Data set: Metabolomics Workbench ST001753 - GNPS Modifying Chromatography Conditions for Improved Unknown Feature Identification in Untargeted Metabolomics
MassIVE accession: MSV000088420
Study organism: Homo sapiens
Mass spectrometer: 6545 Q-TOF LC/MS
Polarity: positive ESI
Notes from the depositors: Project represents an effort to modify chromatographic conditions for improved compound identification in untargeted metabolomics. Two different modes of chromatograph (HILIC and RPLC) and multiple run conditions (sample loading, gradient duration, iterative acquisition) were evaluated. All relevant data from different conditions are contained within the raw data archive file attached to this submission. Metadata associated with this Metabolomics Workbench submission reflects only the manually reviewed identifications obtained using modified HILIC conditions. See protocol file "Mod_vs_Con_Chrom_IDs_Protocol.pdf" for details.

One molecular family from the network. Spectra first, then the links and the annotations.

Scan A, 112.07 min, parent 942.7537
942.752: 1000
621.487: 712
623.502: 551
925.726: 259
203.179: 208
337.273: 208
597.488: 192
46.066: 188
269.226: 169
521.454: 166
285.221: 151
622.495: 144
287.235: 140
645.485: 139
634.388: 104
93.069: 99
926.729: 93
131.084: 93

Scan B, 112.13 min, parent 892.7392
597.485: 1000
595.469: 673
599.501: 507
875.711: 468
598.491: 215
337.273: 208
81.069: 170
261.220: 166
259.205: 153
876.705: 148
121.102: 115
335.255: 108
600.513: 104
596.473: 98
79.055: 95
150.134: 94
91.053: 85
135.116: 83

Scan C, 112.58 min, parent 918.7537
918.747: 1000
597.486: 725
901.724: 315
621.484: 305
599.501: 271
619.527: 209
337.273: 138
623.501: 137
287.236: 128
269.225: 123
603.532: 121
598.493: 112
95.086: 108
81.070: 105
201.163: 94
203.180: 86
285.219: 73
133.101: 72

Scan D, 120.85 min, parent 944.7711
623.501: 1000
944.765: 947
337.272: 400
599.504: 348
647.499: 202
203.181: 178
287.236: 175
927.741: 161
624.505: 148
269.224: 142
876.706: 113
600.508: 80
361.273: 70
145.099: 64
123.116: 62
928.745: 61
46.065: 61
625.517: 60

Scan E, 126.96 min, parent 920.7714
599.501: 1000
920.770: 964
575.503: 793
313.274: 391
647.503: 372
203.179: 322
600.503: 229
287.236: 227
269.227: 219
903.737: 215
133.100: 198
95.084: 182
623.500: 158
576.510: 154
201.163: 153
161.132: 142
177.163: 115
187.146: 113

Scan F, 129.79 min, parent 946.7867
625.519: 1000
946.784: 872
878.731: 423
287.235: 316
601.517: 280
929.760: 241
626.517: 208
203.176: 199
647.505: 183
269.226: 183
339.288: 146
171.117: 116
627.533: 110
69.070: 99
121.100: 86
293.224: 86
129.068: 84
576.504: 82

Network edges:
D = C +C2H2 (26.017)
C = B +C2H2 (26.014)
A = C +C2 (24.000)
D = E +C2 (24.000)
F = D +H2 (2.016)

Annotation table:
C: Peaks explained: 901.724 C59H97O6+, 623.501 C41H67O4+, 619.527 C39H71O5+, 599.501 C39H67O4+, 597.486 C39H65O4+, 337.273 C21H37O3+. [M+NH4]+ of TG 56:9, C59H96O6 (rule-based lipid annotation).
D: Level 3: TG 58:10 | C61H98O6 | [M+NH4]+.
B: Lipid: TG 54:8 (C57H94O6, [M+NH4]+).
A: Main product ions: 925.726 C61H97O6+, 623.502 C41H67O4+, 621.487 C41H65O4+, 203.179 C15H23+. The ion is C61H100NO6+. Likely class: Glycerolipids. Confidence 0.95.
E: Peaks explained: 599.501 C39H67O4+, 575.503 C37H67O4+. Level 3: TG 56:8 | C59H98O6 | [M+NH4]+. Only the total of carbons and double bonds is known.
F: [M+NH4]+ of TG 58:9, C61H100O6 (rule-based lipid annotation).
